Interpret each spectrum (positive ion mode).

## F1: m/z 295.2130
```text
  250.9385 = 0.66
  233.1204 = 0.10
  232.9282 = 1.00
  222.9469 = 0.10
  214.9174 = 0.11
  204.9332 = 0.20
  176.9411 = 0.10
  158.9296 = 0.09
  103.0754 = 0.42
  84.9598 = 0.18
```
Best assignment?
Unknown. RT = 153 s

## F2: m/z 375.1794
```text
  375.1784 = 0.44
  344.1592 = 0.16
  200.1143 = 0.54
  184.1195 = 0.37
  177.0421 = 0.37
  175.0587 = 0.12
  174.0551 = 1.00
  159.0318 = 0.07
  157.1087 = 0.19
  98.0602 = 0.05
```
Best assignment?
Ion formula probably C17H23N6O4+. (p = 0.51). RT = 158 s.
Annotated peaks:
- m/z 375.1784 C17H23N6O4+ precursor
- m/z 344.1592 C16H20N6O3+•
- m/z 200.1143 C7H14N5O2+ loss of C10H9NO2
- m/z 184.1195 C7H14N5O+ loss of C10H9NO3
- m/z 177.0421 C9H7NO3+•
- m/z 174.0551 C10H8NO2+
- m/z 157.1087 C6H13N4O+
- m/z 98.0602 C5H8NO+

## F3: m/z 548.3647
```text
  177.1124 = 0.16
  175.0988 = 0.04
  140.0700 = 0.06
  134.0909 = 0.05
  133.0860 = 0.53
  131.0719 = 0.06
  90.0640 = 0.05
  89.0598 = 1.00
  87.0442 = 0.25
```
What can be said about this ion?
Likely formula C24H50O12 ([M+NH4]+, ion C24H54NO12+). Likely class: Organooxygen compounds. (p = 0.93). RT = 159 s.
Ranked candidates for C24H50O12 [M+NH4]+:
- CCOCCOCCOCCOCCOCCOCCOCCOCCOCCOCCOCCO (in silico): 0.13
- other: 0.87
Annotated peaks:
- m/z 177.1124 C8H17O4+
- m/z 133.0860 C6H13O3+
- m/z 89.0598 C4H9O2+
- m/z 87.0442 C4H7O2+

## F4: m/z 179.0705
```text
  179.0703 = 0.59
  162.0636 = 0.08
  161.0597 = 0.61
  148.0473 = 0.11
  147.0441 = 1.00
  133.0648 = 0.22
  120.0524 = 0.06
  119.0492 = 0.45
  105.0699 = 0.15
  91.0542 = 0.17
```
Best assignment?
C10H10O3, seen as [M+H]+. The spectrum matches Coniferyl aldehyde, COc1cc(C=CC=O)ccc1O (MSI level 2). RT = 160 s.
Annotated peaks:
- m/z 179.0703 C10H11O3+ precursor
- m/z 161.0597 C10H9O2+ loss of H2O
- m/z 147.0441 C9H7O2+ coumaroyl acylium
- m/z 133.0648 C9H9O+ loss of CH2O2
- m/z 119.0492 C8H7O+ loss of C2H4O2
- m/z 105.0699 C8H9+ loss of C2H2O3
- m/z 91.0542 C7H7+ benzyl/tropylium

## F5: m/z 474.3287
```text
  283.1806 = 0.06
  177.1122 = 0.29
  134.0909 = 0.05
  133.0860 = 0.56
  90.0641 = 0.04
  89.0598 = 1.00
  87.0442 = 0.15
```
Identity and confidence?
Likely formula C21H44O10 ([M+NH4]+, ion C21H48NO10+). Likely class: Organooxygen compounds. (p = 0.94). RT = 161 s.
Ranked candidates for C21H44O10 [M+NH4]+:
- CCCOCCOCCOCCOCCOCCOCCOCCOCCOCCO: 0.10
- CC(O)COC(C)COC(C)COCCOCCOCCOCCOCCOCCO (in silico): 0.08
- CC(CO)OCC(C)OCC(C)OCCOCCOCCOCCOCCOCCO (in silico): 0.07
- CC(C)OCCOCCOCCOCCOCCOCCOCCOCCOCCO: 0.03
- other: 0.72
Annotated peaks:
- m/z 177.1122 C8H17O4+
- m/z 133.0860 C6H13O3+
- m/z 89.0598 C4H9O2+
- m/z 87.0442 C4H7O2+

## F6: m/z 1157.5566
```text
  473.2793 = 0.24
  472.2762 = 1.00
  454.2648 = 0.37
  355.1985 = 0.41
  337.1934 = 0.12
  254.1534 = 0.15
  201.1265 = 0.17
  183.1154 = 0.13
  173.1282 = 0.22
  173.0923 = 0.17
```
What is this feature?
No confident match or formula. RT = 164 s

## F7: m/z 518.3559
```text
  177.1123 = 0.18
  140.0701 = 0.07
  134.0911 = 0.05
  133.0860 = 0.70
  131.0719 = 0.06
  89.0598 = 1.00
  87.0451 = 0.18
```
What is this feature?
Likely formula C23H48O11 ([M+NH4]+, ion C23H52NO11+). Likely class: Organooxygen compounds. (p = 0.95). RT = 165 s.
Annotated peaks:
- m/z 177.1123 C8H17O4+
- m/z 133.0860 C6H13O3+
- m/z 89.0598 C4H9O2+
- m/z 87.0451 C4H7O2+

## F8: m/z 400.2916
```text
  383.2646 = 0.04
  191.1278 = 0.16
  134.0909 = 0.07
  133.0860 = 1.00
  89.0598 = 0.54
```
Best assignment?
Likely formula C18H38O8 ([M+NH4]+, ion C18H42NO8+). Likely class: Organooxygen compounds. (p = 0.98). RT = 166 s.
Ranked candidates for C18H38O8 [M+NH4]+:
- CC(O)COC(C)COC(C)COC(C)COCCOCCOCCO (in silico): 0.07
- CC(CO)OCC(C)OCC(C)OCC(C)OCCOCCOCCO (in silico): 0.06
- other: 0.87
Annotated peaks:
- m/z 383.2646 C18H39O8+ loss of NH3
- m/z 191.1278 C9H19O4+
- m/z 133.0860 C6H13O3+
- m/z 89.0598 C4H9O2+

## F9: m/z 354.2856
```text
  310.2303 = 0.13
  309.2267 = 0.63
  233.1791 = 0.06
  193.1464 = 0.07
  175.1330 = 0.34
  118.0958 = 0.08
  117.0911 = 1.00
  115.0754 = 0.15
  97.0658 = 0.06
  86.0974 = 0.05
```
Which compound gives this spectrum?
Likely formula C17H36O6 ([M+NH4]+, ion C17H40NO6+). Likely class: Organooxygen compounds. (p = 0.95). RT = 169 s.
Ranked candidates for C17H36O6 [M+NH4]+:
- CCOCC(C)OCC(C)OCC(C)OCC(C)OCC(C)O: 0.43
- CCOC(C)COC(C)COC(C)COC(C)COC(C)CO: 0.11
- CCOCCCOCCCOCCCOCCCOCCCO (in silico): 0.03
- other: 0.43
Annotated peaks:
- m/z 309.2267 C15H33O6+ loss of C2H7N
- m/z 175.1330 C9H19O3+ loss of C8H21NO3
- m/z 117.0911 C6H13O2+
- m/z 115.0754 C6H11O2+
- m/z 97.0658 C6H9O+

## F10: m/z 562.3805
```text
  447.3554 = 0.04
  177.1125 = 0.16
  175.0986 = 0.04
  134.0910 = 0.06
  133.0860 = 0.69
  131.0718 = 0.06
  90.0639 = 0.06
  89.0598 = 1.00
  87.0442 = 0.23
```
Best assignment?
Likely formula C25H52O12 ([M+NH4]+, ion C25H56NO12+). Likely class: Organooxygen compounds. (p = 0.96). RT = 170 s.
Ranked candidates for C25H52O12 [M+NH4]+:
- CC(C)OCCOCCOCCOCCOCCOCCOCCOCCOCCOCCOCCO: 0.06
- CCOCCOCCOCCOCCOCCOCCOCCOCCOCCOCCOCCOC: 0.05
- CC(COCCOCCOCCOCCOCCO)OCC(C)OCC(C)OCCOCCOCCO (in silico): 0.04
- other: 0.85
Annotated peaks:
- m/z 177.1125 C8H17O4+
- m/z 133.0860 C6H13O3+
- m/z 89.0598 C4H9O2+
- m/z 87.0442 C4H7O2+

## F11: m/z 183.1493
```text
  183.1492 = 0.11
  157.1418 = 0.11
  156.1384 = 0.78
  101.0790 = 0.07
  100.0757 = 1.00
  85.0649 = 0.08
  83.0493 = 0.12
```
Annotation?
Likely formula C10H18N2O ([M+H]+, ion C10H19N2O+). (p = 0.98). RT = 172 s.
Annotated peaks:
- m/z 183.1492 C10H19N2O+ precursor
- m/z 156.1384 C9H18NO+ loss of HCN
- m/z 100.0757 C5H10NO+ loss of C5H9N
- m/z 85.0649 C5H9O+ loss of C5H10N2
- m/z 83.0493 C5H7O+ loss of C5H12N2

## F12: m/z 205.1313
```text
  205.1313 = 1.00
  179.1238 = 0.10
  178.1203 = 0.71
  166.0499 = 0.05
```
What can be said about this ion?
Ion formula C10H18N2NaO+; adduct and structure open. (p = 0.94). RT = 172 s.
Annotated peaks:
- m/z 205.1313 C10H18N2NaO+ precursor
- m/z 178.1203 C9H17NNaO+ loss of HCN

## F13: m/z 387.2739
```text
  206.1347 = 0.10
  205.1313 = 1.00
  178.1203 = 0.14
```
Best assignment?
Ion formula C20H36N4NaO2+; adduct and structure open. (p = 0.98). RT = 172 s.
Annotated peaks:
- m/z 205.1313 C10H18N2NaO+ loss of C10H18N2O
- m/z 178.1203 C9H17NNaO+

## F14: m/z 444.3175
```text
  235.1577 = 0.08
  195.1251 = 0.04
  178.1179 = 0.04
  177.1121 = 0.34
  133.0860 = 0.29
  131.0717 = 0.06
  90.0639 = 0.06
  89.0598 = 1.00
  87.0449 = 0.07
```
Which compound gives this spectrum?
Likely formula C20H42O9 ([M+NH4]+, ion C20H46NO9+). Likely class: Organooxygen compounds. (p = 0.98). RT = 173 s.
Ranked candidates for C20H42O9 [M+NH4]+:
- CC(O)COC(C)COC(C)COC(C)COCCOCCOCCOCCO (in silico): 0.12
- CC(CO)OCC(C)OCC(C)OCC(C)OCCOCCOCCOCCO (in silico): 0.09
- other: 0.79
Annotated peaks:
- m/z 177.1121 C8H17O4+
- m/z 133.0860 C6H13O3+
- m/z 89.0598 C4H9O2+
- m/z 87.0449 C4H7O2+

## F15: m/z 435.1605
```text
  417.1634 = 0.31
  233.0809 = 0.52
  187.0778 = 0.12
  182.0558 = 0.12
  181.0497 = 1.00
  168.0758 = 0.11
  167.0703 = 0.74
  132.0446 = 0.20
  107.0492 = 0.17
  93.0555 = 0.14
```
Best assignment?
No annotation. RT = 173 s

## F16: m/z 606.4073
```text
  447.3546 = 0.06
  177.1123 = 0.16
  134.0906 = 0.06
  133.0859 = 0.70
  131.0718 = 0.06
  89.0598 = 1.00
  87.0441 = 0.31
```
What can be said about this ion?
Likely formula C27H56O13 ([M+NH4]+, ion C27H60NO13+). Likely class: Organooxygen compounds. (p = 0.97). RT = 174 s.
Annotated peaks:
- m/z 177.1123 C8H17O4+
- m/z 133.0859 C6H13O3+
- m/z 89.0598 C4H9O2+
- m/z 87.0441 C4H7O2+

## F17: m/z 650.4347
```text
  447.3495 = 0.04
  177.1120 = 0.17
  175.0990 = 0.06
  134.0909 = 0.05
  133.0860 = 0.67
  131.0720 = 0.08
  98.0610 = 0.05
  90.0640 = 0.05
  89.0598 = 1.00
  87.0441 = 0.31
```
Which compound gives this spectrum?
Likely formula C29H60O14 ([M+NH4]+, ion C29H64NO14+). Likely class: Organooxygen compounds. (p = 0.90). RT = 176 s.
Annotated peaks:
- m/z 177.1120 C8H17O4+
- m/z 133.0860 C6H13O3+
- m/z 89.0598 C4H9O2+
- m/z 87.0441 C4H7O2+

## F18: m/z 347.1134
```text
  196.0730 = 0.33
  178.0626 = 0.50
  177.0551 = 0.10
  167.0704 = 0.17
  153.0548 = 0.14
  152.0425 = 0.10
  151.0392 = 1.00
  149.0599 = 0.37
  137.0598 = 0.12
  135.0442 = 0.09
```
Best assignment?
Likely formula C18H18O7 ([M+H]+, ion C18H19O7+). (p = 0.93). RT = 179 s.
Ranked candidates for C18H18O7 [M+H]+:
- COc1cc(C(=O)C(CO)Oc2ccc(C=O)cc2OC)ccc1O (in silico): 0.16
- other: 0.84
Annotated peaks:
- m/z 196.0730 C10H12O4+•
- m/z 178.0626 C10H10O3+•
- m/z 177.0551 C10H9O3+ loss of C8H10O4
- m/z 167.0704 C9H11O3+ loss of C9H8O4
- m/z 153.0548 C8H9O3+ loss of C10H10O4
- m/z 151.0392 C8H7O3+ loss of C10H12O4
- m/z 149.0599 C9H9O2+ loss of C9H10O5
- m/z 137.0598 C8H9O2+
- m/z 135.0442 C8H7O2+

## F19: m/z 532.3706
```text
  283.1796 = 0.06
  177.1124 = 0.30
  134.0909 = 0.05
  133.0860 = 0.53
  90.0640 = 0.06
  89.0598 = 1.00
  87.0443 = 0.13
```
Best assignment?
Likely formula C24H50O11 ([M+NH4]+, ion C24H54NO11+). Likely class: Organooxygen compounds. (p = 0.96). RT = 180 s.
Ranked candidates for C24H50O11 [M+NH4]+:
- CC(CO)OCC(C)OCC(C)OCC(C)OCCOCCOCCOCCOCCOCCO (in silico): 0.08
- CCCCOCCOCCOCCOCCOCCOCCOCCOCCOCCOCCO: 0.08
- CCC(C)OCCOCCOCCOCCOCCOCCOCCOCCOCCOCCO: 0.04
- other: 0.80
Annotated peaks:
- m/z 177.1124 C8H17O4+
- m/z 133.0860 C6H13O3+
- m/z 89.0598 C4H9O2+
- m/z 87.0443 C4H7O2+

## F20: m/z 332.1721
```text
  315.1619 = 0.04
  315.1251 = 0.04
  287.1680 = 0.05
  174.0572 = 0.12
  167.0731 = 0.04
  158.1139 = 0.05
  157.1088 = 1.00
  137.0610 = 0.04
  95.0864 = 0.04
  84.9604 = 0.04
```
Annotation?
Unassigned. RT = 184 s

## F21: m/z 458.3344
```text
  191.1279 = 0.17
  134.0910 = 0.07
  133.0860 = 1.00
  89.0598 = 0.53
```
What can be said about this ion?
Likely formula C21H44O9 ([M+NH4]+, ion C21H48NO9+). Likely class: Organooxygen compounds. (p = 0.96). RT = 186 s.
Ranked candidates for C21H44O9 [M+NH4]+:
- CC(CO)OCC(C)OCC(C)OCC(C)OCC(C)OCCOCCOCCO (in silico): 0.09
- CC(O)COC(C)COC(C)COC(C)COC(C)COCCOCCOCCO (in silico): 0.04
- other: 0.87
Annotated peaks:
- m/z 191.1279 C9H19O4+
- m/z 133.0860 C6H13O3+
- m/z 89.0598 C4H9O2+

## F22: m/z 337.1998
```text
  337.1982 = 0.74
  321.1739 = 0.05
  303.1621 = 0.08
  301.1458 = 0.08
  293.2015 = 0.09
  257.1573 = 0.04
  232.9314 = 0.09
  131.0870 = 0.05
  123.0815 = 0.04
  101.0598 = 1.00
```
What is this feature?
No annotation. RT = 186 s

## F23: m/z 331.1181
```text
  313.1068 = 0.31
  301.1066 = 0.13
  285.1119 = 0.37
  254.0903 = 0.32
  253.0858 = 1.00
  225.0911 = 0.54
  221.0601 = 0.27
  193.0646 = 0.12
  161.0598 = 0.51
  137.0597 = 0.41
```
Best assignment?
Likely formula C18H18O6 ([M+H]+, ion C18H19O6+). (p = 0.98). RT = 188 s.
Ranked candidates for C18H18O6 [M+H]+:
- Ficusal, COc1cc(C2Oc3c(OC)cc(C=O)cc3C2CO)ccc1O: 0.34
- COc1cc(O)cc(C2Oc3c(OC)cc(C=O)cc3C2CO)c1: 0.05
- 3,4-bis(4-hydroxy-3-methoxyphenyl)oxolan-2-one, COc1cc(C2COC(=O)C2c2ccc(O)c(OC)c2)ccc1O: 0.05
- other: 0.56
Annotated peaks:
- m/z 313.1068 C18H17O5+ loss of H2O
- m/z 301.1066 C17H17O5+ loss of CH2O
- m/z 285.1119 C17H17O4+ loss of CH2O2
- m/z 253.0858 C16H13O3+ loss of C2H6O3
- m/z 225.0911 C15H13O2+ loss of C3H6O4
- m/z 221.0601 C15H9O2+ loss of C3H10O4
- m/z 193.0646 C14H9O+ loss of C4H10O5
- m/z 161.0598 C10H9O2+ loss of C8H10O4
- m/z 137.0597 C8H9O2+ loss of C10H10O4

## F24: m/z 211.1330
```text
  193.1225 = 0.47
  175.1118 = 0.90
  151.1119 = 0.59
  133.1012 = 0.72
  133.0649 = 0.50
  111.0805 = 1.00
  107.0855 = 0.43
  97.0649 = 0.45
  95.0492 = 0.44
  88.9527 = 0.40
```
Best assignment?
Ion formula C12H19O3+; adduct and structure open. (p = 1.00). RT = 189 s.
Annotated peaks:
- m/z 193.1225 C12H17O2+ loss of H2O
- m/z 175.1118 C12H15O+ loss of 2 H2O
- m/z 151.1119 C10H15O+ loss of C2H4O2
- m/z 133.1012 C10H13+ loss of C2H6O3
- m/z 133.0649 C9H9O+ loss of C3H10O2
- m/z 111.0805 C7H11O+ loss of C5H8O2
- m/z 107.0855 C8H11+ loss of C4H8O3
- m/z 97.0649 C6H9O+ loss of C6H10O2
- m/z 95.0492 C6H7O+ loss of C6H12O2

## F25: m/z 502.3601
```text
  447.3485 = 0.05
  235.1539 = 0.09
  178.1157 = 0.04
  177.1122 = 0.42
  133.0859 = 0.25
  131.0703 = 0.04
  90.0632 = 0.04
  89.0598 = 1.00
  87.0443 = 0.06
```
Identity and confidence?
Likely formula C23H48O10 ([M+NH4]+, ion C23H52NO10+). Likely class: Organooxygen compounds. (p = 0.92). RT = 189 s.
Ranked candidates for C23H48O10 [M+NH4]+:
- CC(CO)OCC(C)OCC(C)OCC(C)OCC(C)OCCOCCOCCOCCO (in silico): 0.09
- CC(O)COC(C)COC(C)COC(C)COC(C)COCCOCCOCCOCCO (in silico): 0.08
- other: 0.83
Annotated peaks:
- m/z 235.1539 C11H23O5+
- m/z 177.1122 C8H17O4+
- m/z 133.0859 C6H13O3+
- m/z 131.0703 C6H11O3+
- m/z 89.0598 C4H9O2+
- m/z 87.0443 C4H7O2+

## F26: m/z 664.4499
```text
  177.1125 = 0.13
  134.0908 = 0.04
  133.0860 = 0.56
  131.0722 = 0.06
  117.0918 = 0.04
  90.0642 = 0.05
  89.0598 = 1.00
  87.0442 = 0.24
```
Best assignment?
Likely formula C30H62O14 ([M+NH4]+, ion C30H66NO14+). (p = 0.95). RT = 189 s.
Annotated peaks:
- m/z 177.1125 C8H17O4+
- m/z 133.0860 C6H13O3+
- m/z 117.0918 C6H13O2+
- m/z 89.0598 C4H9O2+
- m/z 87.0442 C4H7O2+

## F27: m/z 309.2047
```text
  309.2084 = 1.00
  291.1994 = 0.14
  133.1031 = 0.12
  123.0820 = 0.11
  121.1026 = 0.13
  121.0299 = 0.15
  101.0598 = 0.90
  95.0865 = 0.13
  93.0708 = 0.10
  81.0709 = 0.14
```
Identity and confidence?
No confident match or formula. RT = 192 s

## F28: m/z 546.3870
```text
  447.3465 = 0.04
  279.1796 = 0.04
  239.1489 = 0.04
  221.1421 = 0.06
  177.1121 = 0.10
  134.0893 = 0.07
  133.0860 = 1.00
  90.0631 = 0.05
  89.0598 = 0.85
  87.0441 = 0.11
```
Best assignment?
Likely formula C25H52O11 ([M+NH4]+, ion C25H56NO11+). Likely class: Organooxygen compounds. (p = 0.96). RT = 194 s.
Ranked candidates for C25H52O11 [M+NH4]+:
- CC(CO)OCC(C)OCC(C)OCC(C)OCC(C)OCCOCCOCCOCCOCCO (in silico): 0.11
- CC(O)COC(C)COC(C)COC(C)COC(C)COCCOCCOCCOCCOCCO (in silico): 0.05
- other: 0.84
Annotated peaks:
- m/z 279.1796 C13H27O6+
- m/z 239.1489 C10H23O6+
- m/z 177.1121 C8H17O4+
- m/z 133.0860 C6H13O3+
- m/z 89.0598 C4H9O2+
- m/z 87.0441 C4H7O2+

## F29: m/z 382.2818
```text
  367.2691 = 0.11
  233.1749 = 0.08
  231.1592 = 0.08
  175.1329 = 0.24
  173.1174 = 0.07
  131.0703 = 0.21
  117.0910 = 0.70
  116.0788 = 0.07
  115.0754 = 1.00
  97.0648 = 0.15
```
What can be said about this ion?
Likely formula C18H36O7 ([M+NH4]+, ion C18H40NO7+). Likely class: Organooxygen compounds. (p = 0.97). RT = 194 s.
Ranked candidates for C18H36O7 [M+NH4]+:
- CC(O)COC(C)COC(C)COC(C)COC(C)COCC1CO1 (in silico): 0.07
- CC(O)COC(C)COCC(C)OCC(C)OCC1COC(C)(C)O1: 0.04
- CC(=O)COCC(C)OCC(C)OCC(C)OCC(C)OCC(C)O (in silico): 0.03
- other: 0.86
Annotated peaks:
- m/z 233.1749 C12H25O4+ loss of C6H15NO3
- m/z 175.1329 C9H19O3+
- m/z 173.1174 C9H17O3+
- m/z 131.0703 C6H11O3+
- m/z 117.0910 C6H13O2+
- m/z 115.0754 C6H11O2+
- m/z 97.0648 C6H9O+

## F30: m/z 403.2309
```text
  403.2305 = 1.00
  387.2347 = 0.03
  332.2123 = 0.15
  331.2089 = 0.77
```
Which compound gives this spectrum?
Ion formula C18H36NaO8+; adduct and structure open. (p = 0.91). RT = 195 s.
Annotated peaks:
- m/z 403.2305 C18H36NaO8+ precursor
- m/z 331.2089 C15H32NaO6+ loss of C3H4O2

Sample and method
Source: Zea mays
Acquired on: Q-Exactive
Preparation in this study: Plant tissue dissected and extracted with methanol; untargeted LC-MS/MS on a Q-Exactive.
Treatment: untreated control
Extract: methanol
Material: corn plant tissue
Project: Corn-Bacillus Interaction V
Repository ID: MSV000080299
